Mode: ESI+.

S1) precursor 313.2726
95.0854:277[C7H11+] 97.1010:81[C7H13+] 103.0753:49[C5H11O2+] 109.1011:182[C8H13+] 111.1168:25[C8H15+] 117.0911:25[C6H13O2+] 123.1169:81[C9H15+] 137.1326:34[C10H17+] 151.1479:13[C11H19+] 173.1536:13[C10H21O2+] 221.2265:16[C16H29+ (C3H8O3 lost)] 239.2370:61[C16H31O+ (C3H6O2 lost)] 257.2477:202[C16H33O2+ (C3H4O lost)] 313.2738:999[C19H37O3+ precursor]
The ion is C19H37O3+. May be an in-source fragment. RT = 3789 s

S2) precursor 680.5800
95.0853:161[C7H11+] 97.1009:79[C7H13+] 109.1010:113[C8H13+] 121.1011:132[C9H13+] 123.1167:82[C9H15+] 135.1168:132[C10H15+] 237.2212:131[C16H29O+] 265.2524:192[C18H33O+] 381.2999:943[C23H41O4+] 383.3155:229[C23H43O4+] 409.3312:999[C25H45O4+] 435.3468:276[C27H47O4+] 547.4718:231[C35H63O4+] 575.5034:544[C37H67O4+]
triacylglycerol; TG 38:2; C41H74O6; [M+NH4]+. Only the total of carbons and double bonds is known. RT = 3799 s

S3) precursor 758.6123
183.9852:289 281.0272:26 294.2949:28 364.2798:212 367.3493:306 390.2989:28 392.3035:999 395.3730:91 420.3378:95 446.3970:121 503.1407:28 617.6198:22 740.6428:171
Not annotated. RT = 3809 s

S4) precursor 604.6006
252.2685:114[C17H34N+] 264.2686:999[C18H34N+] 282.2791:194[C18H36NO+] 340.3578:25 586.5928:31 604.6029:40[C40H78NO2+ precursor]
ceramide; Cer 18:1;O2/22:0; C40H79NO3; [M+H-H2O]+. RT = 3813 s

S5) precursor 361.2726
91.0539:246[C7H7+] 93.0696:248[C7H9+] 95.0853:310[C7H11+] 105.0697:211[C8H9+] 107.0854:195[C8H11+] 119.0855:377[C9H11+] 121.1012:218[C9H13+] 129.0546:378[C6H9O3+] 131.0855:178[C10H11+] 133.1012:276[C10H13+] 203.1794:249[C15H23+] 269.2266:239[C20H29+ (C3H8O3 lost)] 287.2365:163[C20H31O+ (C3H6O2 lost)] 361.2739:999[C23H37O3+ precursor]
The ion is C23H37O3+. RT = 3813 s

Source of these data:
Species: Papio anubis
Mass spectrometer: LTQ Orbitrap Velos (Thermo Scientific)
Preparation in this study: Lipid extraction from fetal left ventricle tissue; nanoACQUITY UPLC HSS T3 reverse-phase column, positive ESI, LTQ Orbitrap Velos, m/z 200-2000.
Material: fetal cardiac tissue
Title: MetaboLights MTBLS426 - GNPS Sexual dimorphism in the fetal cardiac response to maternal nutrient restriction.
